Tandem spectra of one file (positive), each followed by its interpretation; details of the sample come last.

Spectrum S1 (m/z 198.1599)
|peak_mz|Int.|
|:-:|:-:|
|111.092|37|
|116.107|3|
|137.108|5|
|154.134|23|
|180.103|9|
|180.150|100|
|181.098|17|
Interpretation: The ion is C10H20N3O+. Estimated probability 0.96. Eluted at 594 s.

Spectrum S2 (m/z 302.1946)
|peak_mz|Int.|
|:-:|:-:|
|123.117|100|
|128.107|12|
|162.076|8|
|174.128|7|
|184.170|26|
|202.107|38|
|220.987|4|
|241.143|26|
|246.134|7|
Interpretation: Ion C15H28NO5+, likely [M+H]+ of C15H27NO5; structure open. Estimated probability 0.92. Eluted at 552 s.
Possible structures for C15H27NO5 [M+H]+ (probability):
- 0.18 CC1(C)CC(OC(=O)CCC(=O)O)CC(C)(C)N1CCO
- 0.08 CC1(C)CC(O)CC(C)(C)N1CCOC(=O)CCC(=O)O
- 0.04 CCON1C(C)(C)CC(OC(=O)CCC(=O)O)CC1(C)C
- 0.04 CC(O)N1C(C)(C)CC(OC(=O)CCC(=O)O)CC1(C)C
- 0.66 something else

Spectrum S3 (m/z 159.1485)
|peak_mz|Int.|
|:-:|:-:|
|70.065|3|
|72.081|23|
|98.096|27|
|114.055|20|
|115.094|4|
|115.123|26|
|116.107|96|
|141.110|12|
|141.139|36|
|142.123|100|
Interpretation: Ion C8H19N2O+, likely [M+H]+ of C8H18N2O; structure open. Estimated probability 0.87. Eluted at 544 s.

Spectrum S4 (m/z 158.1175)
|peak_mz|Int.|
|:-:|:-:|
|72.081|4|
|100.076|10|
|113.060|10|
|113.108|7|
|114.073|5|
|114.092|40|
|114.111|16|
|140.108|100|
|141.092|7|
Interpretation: Ion C8H16NO2+, likely [M+H]+ of C8H15NO2; structure open. Estimated probability 0.87. Eluted at 584 s.

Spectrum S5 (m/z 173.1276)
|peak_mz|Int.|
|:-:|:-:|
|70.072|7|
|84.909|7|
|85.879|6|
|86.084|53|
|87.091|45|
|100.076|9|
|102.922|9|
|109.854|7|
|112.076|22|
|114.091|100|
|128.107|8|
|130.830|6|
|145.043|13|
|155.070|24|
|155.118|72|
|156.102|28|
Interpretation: The ion is C8H17N2O2+. Estimated probability 0.93. Eluted at 555 s.

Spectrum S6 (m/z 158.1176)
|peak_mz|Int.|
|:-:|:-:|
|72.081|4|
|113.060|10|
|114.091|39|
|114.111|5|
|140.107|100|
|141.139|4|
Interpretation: Ion C8H16NO2+, likely [M+H]+ of C8H15NO2; structure open. Estimated probability 0.89. Eluted at 360 s.

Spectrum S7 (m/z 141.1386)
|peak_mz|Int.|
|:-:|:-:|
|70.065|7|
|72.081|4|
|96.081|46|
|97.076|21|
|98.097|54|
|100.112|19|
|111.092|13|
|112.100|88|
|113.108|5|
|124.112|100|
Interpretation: Ion C8H17N2+, likely [M+H]+ of C8H16N2; structure open. Estimated probability 0.98. Eluted at 604 s.

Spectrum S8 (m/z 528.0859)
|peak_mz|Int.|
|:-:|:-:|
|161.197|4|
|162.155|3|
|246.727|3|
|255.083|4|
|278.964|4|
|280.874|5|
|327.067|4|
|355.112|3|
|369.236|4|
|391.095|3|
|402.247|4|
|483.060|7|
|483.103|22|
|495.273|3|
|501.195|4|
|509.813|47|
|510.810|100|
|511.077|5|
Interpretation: Not annotated. Eluted at 515 s.

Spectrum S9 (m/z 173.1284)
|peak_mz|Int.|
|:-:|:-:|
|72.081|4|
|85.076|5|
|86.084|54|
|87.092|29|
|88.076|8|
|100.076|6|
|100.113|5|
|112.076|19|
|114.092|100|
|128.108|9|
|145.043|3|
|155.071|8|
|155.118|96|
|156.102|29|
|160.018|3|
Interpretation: The ion is C8H17N2O2+. Estimated probability 0.93. Eluted at 586 s.

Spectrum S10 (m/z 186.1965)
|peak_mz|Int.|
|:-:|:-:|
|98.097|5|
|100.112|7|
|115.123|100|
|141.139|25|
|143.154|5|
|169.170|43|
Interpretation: Ion C10H24N3+, likely [M+H]+ of C10H23N3; structure open. Estimated probability 0.97. Eluted at 361 s.

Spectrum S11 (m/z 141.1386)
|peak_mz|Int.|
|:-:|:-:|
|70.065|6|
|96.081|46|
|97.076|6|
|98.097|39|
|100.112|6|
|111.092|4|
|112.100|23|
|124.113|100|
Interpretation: Ion C8H17N2+, likely [M+H]+ of C8H16N2; structure open. Estimated probability 0.97. Eluted at 570 s.

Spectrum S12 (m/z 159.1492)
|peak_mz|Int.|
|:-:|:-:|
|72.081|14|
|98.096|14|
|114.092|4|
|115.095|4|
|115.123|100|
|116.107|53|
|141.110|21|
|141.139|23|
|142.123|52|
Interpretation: Ion C8H19N2O+, likely [M+H]+ of C8H18N2O; structure open. Estimated probability 0.96. Eluted at 463 s.

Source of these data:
Source given for the study: environmental samples
Instrument: LTQ Orbitrap Velos Pro
Setting: West Elk stream
Material: stream water
Treatment: DBNPA biocide
Time: day 0
Microcosm type: biotic
Health: hydraulic fracturing unimpacted
Project: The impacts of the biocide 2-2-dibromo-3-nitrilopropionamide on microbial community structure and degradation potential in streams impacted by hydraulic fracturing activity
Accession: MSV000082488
